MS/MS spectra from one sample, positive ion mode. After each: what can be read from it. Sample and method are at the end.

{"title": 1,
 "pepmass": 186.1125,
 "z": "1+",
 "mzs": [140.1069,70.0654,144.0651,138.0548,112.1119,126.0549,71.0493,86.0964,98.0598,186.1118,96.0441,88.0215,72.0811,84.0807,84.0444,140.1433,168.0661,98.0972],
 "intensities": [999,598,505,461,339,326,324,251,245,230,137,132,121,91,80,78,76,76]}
Ion formula C9H16NO3+; adduct and structure open. RT 2.2 min.
Annotated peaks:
  70.0654 = C4H8N+
  71.0493 = C4H7O+
  72.0811 = C4H10N+
  84.0444 = C4H6NO+
  84.0807 = C5H10N+
  86.0964 = C5H12N+
  96.0441 = C5H6NO+ (loss of C4H10O2)
  98.0598 = C5H8NO+ (loss of C4H8O2)
  98.0972 = C6H12N+ (loss of C3H4O3)
  112.1119 = C7H14N+ (loss of C2H2O3)
  126.0549 = C6H8NO2+ (loss of C3H8O)
  138.0548 = C7H8NO2+ (loss of C2H8O)
  140.1069 = C8H14NO+ (loss of CH2O2)
  144.0651 = C6H10NO3+ (loss of C3H6)
  186.1118 = C9H16NO3+ precursor

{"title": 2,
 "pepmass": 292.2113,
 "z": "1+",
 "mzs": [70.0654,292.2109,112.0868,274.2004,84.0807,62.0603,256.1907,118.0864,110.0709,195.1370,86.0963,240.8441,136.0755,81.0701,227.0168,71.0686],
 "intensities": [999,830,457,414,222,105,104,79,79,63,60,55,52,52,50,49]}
Likely formula C14H29NO5 ([M+H]+, ion C14H30NO5+). RT 2.4 min.
Annotated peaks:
  62.0603 = C2H8NO+
  70.0654 = C4H8N+
  81.0701 = C6H9+
  84.0807 = C5H10N+
  86.0963 = C5H12N+
  118.0864 = C5H12NO2+
  136.0755 = C8H10NO+
  195.1370 = C12H19O2+ (loss of C2H11NO3)
  256.1907 = C14H26NO3+ (loss of 2 H2O)
  274.2004 = C14H28NO4+ (loss of H2O)
  292.2109 = C14H30NO5+ precursor

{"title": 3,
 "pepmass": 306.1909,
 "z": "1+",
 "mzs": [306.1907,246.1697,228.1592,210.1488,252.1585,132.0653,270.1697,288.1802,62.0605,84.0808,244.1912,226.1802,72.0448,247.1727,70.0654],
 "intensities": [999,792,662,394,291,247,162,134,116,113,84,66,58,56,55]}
Likely formula C14H27NO6 ([M+H]+, ion C14H28NO6+). RT 2.3 min.
Annotated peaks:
  62.0605 = C2H8NO+
  70.0654 = C4H8N+
  72.0448 = C3H6NO+
  84.0808 = C5H10N+
  132.0653 = C5H10NO3+
  210.1488 = C12H20NO2+ (loss of C2H8O4)
  226.1802 = C13H24NO2+ (loss of CH4O4)
  228.1592 = C12H22NO3+ (loss of C2H6O3)
  244.1912 = C13H26NO3+ (loss of CH2O3)
  246.1697 = C12H24NO4+ (loss of C2H4O2)
  252.1585 = C14H22NO3+ (loss of 3 H2O)
  270.1697 = C14H24NO4+ (loss of 2 H2O)
  288.1802 = C14H26NO5+ (loss of H2O)
  306.1907 = C14H28NO6+ precursor

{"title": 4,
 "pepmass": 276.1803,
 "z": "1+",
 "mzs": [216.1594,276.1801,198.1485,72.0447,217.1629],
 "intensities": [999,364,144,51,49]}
Likely formula C13H25NO5 ([M+H]+, ion C13H26NO5+). RT 2.2 min.
Annotated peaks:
  72.0447 = C3H6NO+
  198.1485 = C11H20NO2+ (loss of C2H6O3)
  216.1594 = C11H22NO3+ (loss of C2H4O2)
  276.1801 = C13H26NO5+ precursor

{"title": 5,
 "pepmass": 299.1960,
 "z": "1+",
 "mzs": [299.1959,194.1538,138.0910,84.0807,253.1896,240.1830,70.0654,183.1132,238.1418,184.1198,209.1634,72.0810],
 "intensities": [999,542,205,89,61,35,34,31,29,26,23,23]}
Tentative composition C15H27N2O4+. RT 2.3 min.
Annotated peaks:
  70.0654 = C4H8N+
  72.0810 = C4H10N+
  84.0807 = C5H10N+
  138.0910 = C8H12NO+
  183.1132 = C9H15N2O2+
  194.1538 = C12H20NO+
  253.1896 = C14H25N2O2+ (loss of CH2O2)
  299.1959 = C15H27N2O4+ precursor

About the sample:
Sample origin: Mus musculus
Mass spectrometer: Q Exactive
Extract: methanol-water (1:1)
Time: pre sleep deprivation
Latitude and longitude as deposited: 42.06 N, 87.67 W
Strain: C57BL/6N
Sleep: ad libitum
Treatment: MV
Material: stool
Method: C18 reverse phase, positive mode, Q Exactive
Data set: ONR Primary - Stool
Repository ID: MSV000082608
